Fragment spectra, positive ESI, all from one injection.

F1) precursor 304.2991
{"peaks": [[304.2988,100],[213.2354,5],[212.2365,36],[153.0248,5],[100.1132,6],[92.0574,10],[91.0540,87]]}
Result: [M]+ of C21H38N: Benzododecinium, CCCCCCCCCCCC[N+](C)(C)Cc1ccccc1, or an isomer much like it. (p = 0.95). Retention time: 7.7 min.
Possible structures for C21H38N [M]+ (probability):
Benzododecinium, CCCCCCCCCCCC[N+](C)(C)Cc1ccccc1: 0.47
none of these: 0.53

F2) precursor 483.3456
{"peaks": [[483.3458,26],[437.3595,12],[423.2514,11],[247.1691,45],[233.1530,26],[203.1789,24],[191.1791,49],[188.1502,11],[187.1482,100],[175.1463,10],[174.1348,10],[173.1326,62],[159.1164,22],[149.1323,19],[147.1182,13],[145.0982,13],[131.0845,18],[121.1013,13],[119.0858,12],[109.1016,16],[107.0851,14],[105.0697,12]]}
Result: Ion formula C31H47O4+; adduct and structure open. Possibly formed in the source. (p = 1.00). Retention time: 2.9 min.

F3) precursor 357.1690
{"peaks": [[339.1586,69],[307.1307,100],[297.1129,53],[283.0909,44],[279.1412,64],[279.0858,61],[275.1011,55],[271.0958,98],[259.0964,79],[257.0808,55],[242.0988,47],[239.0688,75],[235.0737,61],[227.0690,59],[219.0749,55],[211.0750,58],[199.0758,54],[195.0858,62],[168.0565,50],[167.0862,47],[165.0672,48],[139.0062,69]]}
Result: Ion formula C21H25O5+; adduct and structure open. (p = 0.96). Retention time: 3.2 min.

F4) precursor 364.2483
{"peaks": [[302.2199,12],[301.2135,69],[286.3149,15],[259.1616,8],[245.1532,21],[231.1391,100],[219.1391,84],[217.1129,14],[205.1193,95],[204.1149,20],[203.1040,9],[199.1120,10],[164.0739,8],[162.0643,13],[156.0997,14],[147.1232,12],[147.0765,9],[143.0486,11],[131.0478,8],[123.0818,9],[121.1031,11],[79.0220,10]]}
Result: [M+NH4]+ of C21H30O4: COC(=O)C12CCCC(C)(C)C1CCc1cc(C(C)C)c(O)c(O)c12. (p = 1.00). Retention time: 4.2 min.
Possible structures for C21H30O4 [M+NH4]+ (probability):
COC(=O)C12CCCC(C)(C)C1CCc1cc(C(C)C)c(O)c(O)c12: 1.00
none of these: 0.00

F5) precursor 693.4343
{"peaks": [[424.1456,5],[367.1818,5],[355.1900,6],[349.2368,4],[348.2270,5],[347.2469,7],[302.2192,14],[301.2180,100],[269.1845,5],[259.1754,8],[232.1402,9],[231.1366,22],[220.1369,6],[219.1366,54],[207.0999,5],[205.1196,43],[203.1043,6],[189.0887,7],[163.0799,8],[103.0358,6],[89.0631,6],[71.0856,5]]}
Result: Ion formula C42H61O8+; adduct and structure open. (p = 0.97). Retention time: 4.2 min.
Possible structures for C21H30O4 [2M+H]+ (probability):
COc1c(C(C)C)cc2c(c1O)C1(C(=O)O)CCCC(C)(C)C1CC2: 0.23
COc1c(O)c(C(C)C)cc2c1C1(C(=O)O)CCCC(C)(C)C1CC2: 0.18
12-Hydroxy-11-methoxy-8,11,13-abietatrien-20-oic acid, CCCc1cc2c(c(OC)c1O)C1(C(=O)O)CCCC(C)(C)C1CC2: 0.16
COC(=O)C12CCCC(C)(C)C1CCc1cc(C(C)C)c(O)c(O)c12: 0.08
COc1c(C(C)C)cc2c(c1O)C1(C)CCCC(C)(C(=O)O)C1CC2: 0.03
none of these: 0.32

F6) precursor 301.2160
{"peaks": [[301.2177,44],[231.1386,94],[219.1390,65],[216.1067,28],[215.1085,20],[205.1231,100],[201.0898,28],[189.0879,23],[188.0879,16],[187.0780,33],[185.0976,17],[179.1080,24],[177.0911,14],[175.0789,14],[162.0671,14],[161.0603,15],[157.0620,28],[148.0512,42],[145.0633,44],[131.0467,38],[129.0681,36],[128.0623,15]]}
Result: Ion formula C20H29O2+; adduct and structure open. (p = 0.94). Retention time: 4.2 min.

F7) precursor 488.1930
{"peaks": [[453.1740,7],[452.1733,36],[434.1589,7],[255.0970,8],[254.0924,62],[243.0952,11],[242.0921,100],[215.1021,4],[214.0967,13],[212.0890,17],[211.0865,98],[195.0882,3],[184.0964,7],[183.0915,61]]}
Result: C26H26N5O5+; most likely C26H25N5O5 as [M+H]+. No structure assigned. Class: Diazanaphthalenes. (p = 0.92). Retention time: 2.9 min.

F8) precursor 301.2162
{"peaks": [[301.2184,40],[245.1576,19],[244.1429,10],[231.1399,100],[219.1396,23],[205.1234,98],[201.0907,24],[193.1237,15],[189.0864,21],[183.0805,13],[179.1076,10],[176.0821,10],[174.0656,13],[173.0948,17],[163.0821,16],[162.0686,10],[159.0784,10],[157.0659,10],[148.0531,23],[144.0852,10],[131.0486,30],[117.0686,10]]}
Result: Ion formula C20H29O2+; adduct and structure open. (p = 1.00). Retention time: 4.4 min.
Possible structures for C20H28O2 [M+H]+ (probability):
C=C(C)c1cc2c(c(OC)c1O)C1(C)CCCC(C)(C)C1C2: 0.09
COc1c(C(C)C)cc2c(c1O)C1=C(CC2)C(C)(C)CCC1 (in silico): 0.03
none of these: 0.88

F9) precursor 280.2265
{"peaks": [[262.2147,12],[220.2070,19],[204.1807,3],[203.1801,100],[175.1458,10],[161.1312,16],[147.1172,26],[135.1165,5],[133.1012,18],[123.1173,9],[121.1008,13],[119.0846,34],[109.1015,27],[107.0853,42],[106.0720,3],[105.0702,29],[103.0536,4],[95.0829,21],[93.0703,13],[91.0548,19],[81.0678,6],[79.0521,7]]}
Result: Ion formula C17H30NO2+; adduct and structure open. (p = 1.00). Retention time: 3.1 min.

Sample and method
Acquired on: Maxis II HD Bruker q-TOF
Study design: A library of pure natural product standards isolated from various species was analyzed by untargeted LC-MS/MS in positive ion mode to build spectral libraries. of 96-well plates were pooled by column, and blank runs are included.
Run details: run type: standard
Study: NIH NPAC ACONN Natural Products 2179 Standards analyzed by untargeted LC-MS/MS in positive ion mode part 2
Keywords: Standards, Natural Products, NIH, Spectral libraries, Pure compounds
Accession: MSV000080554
